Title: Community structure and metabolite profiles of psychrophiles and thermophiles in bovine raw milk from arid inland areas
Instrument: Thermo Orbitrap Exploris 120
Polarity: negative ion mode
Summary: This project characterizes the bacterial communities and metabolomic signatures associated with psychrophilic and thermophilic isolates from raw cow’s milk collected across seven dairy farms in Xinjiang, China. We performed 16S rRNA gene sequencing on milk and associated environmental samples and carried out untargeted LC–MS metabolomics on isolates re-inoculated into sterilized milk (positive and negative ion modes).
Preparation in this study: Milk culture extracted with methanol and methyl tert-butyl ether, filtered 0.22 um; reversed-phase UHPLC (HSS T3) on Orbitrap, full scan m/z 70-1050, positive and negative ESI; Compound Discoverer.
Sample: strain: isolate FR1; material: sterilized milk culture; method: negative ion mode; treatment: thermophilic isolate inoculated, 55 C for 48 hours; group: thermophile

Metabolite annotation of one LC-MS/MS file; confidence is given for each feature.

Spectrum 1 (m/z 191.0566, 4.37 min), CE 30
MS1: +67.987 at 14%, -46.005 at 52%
173.047 100 C7H9O5- (H2O lost)
129.020 69 C5H5O4- (C2H6O2 lost)
90.054 67
121.147 57
191.056 57 precursor
70.043 57
Interpretation: Ion formula C7H11O6-; adduct and structure open. Confidence 1.00.

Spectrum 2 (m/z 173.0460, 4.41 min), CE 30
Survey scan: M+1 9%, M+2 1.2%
129.056 100 C6H9O3- (CO2 lost)
173.046 96 precursor
111.046 85 C6H7O2- (CH2O3 lost)
129.020 39 C5H5O4- (C2H4O lost)
85.030 39 C4H5O2- (C3H4O3 lost)
154.948 34
145.051 19 C6H9O4- (CO lost)
59.014 19 C2H3O2-
101.025 18 C4H5O3- (C3H4O2 lost)
85.066 17 C5H9O- (C2O4 lost)
83.050 7 C5H7O- (C2H2O4 lost)
67.056 6 C5H7-
57.035 4 C3H5O-
Interpretation: Ion formula C7H9O5-; adduct and structure open. Confidence 1.00.

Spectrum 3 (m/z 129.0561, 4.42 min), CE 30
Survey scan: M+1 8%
129.057 100 precursor
59.014 75 C2H3O2- (C4H6O lost)
57.035 57 C3H5O- (C3H4O2 lost)
85.066 55 C5H9O- (CO2 lost)
85.029 55 C4H5O2- (C2H4O lost)
Interpretation: Ion formula C6H9O3-; adduct and structure open. Confidence 1.00.

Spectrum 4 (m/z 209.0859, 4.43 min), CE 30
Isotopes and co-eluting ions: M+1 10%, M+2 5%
209.086 100 precursor
96.960 24 HO4S-
76.970 1 CHO2S-
191.057 1
170.065 1
81.068 1
Interpretation: C8H17O4S-; most likely C8H18O4S as [M-H]-. No structure assigned. Likely class: Organic sulfuric acids and derivatives. Confidence 0.92.
Structure candidates for C8H18O4S [M-H]-, most likely first: 2-methylheptyl hydrogen sulfate, CCCCCC(C)COS(=O)(=O)O (28%); 2-Ethylhexyl sulfate, CCCCC(CC)COS(=O)(=O)O (7%); Octyl sulfate, CCCCCCCCOS(=O)(=O)O (4%); not listed (61%)

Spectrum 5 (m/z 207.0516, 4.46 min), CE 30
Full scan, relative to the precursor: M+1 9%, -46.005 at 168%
161.046 100 C6H9O5- (CH2O2 lost)
59.014 50 C2H3O2-
192.044 46
73.030 39 C3H5O2-
111.068 34
Interpretation: Ion formula C7H11O7-; adduct and structure open. Confidence 1.00.

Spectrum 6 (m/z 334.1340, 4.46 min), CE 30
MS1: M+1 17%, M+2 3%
334.134 100 precursor
80.965 91 HO3S-
154.948 8
79.958 6
155.948 5
Interpretation: C14H24NO6S-; most likely C14H25NO6S as [M-H]-. No structure assigned. Confidence 0.99.

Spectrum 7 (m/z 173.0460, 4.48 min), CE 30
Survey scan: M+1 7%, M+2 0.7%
129.056 100 C6H9O3- (CO2 lost)
173.046 92 precursor
111.046 76 C6H7O2- (CH2O3 lost)
85.030 38 C4H5O2- (C3H4O3 lost)
129.020 36 C5H5O4- (C2H4O lost)
154.948 30
85.066 20 C5H9O- (C2O4 lost)
59.014 18 C2H3O2-
145.051 17 C6H9O4- (CO lost)
101.025 16 C4H5O3- (C3H4O2 lost)
83.050 6 C5H7O- (C2H2O4 lost)
57.035 5 C3H5O-
67.056 4 C5H7-
111.082 3
Interpretation: C7H9O5-; most likely C7H10O5 as [M-H]-. No structure assigned. Confidence 0.99.
Structure candidates for C7H10O5 [M-H]-, most likely first: 2-Oxoheptanedioic acid, O=C(O)CCCCC(=O)C(=O)O (30%); C=C(C(=O)O)C(O)CCC(=O)O (in silico) (5%); 2-(2-oxoethyl)pentanedioic acid, O=CCC(CCC(=O)O)C(=O)O (4%); O=C(O)CCC1OC(=O)CC1O (in silico) (3%); not listed (58%)

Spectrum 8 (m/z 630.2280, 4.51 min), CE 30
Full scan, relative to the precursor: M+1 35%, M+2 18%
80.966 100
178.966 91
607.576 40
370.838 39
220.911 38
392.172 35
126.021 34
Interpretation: No confident match or formula.

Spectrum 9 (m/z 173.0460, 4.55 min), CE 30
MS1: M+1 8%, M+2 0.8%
129.056 100 C6H9O3- (CO2 lost)
173.046 97 precursor
111.046 80 C6H7O2- (CH2O3 lost)
129.020 40 C5H5O4- (C2H4O lost)
85.030 39 C4H5O2- (C3H4O3 lost)
154.948 27
85.066 22 C5H9O- (C2O4 lost)
59.014 18 C2H3O2-
101.025 18 C4H5O3- (C3H4O2 lost)
145.051 18 C6H9O4- (CO lost)
67.056 6 C5H7-
83.051 5 C5H7O- (C2H2O4 lost)
57.035 5 C3H5O-
Interpretation: C7H9O5-; most likely C7H10O5 as [M-H]-. No structure assigned. Confidence 0.99.
Structure candidates for C7H10O5 [M-H]-, most likely first: 2-Oxoheptanedioic acid, O=C(O)CCCCC(=O)C(=O)O (30%); C=C(C(=O)O)C(O)CCC(=O)O (in silico) (5%); 2-(2-oxoethyl)pentanedioic acid, O=CCC(CCC(=O)O)C(=O)O (4%); O=C(O)CCC1OC(=O)CC1O (in silico) (3%); not listed (58%)

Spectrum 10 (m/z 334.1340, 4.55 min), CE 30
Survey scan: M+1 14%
334.134 100 precursor
80.965 90 HO3S-
154.948 15
155.948 7
156.944 4
Interpretation: C14H24NO6S-; most likely C14H25NO6S as [M-H]-. No structure assigned. Confidence 0.99.

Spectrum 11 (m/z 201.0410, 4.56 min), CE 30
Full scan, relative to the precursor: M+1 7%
201.041 100 precursor
111.009 71 C5H3O3- (C3H6O3 lost)
59.014 17 C2H3O2-
121.030 16 C7H5O2- (CH4O4 lost)
129.020 10 C5H5O4- (C3H4O2 lost)
172.887 8
97.030 6 C5H5O2-
109.030 5 C6H5O2- (C2H4O4 lost)
57.035 5 C3H5O-
85.030 3
71.014 3
Interpretation: Ion formula C8H9O6-; adduct and structure open. Confidence 1.00.

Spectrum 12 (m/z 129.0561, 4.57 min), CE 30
59.014 100 C2H3O2- (C4H6O lost)
129.056 79 precursor
57.035 58 C3H5O- (C3H4O2 lost)
111.046 48 C6H7O2- (H2O lost)
85.030 42 C4H5O2- (C2H4O lost)
89.029 38
Interpretation: Ion formula C6H9O3-; adduct and structure open. Confidence 1.00.
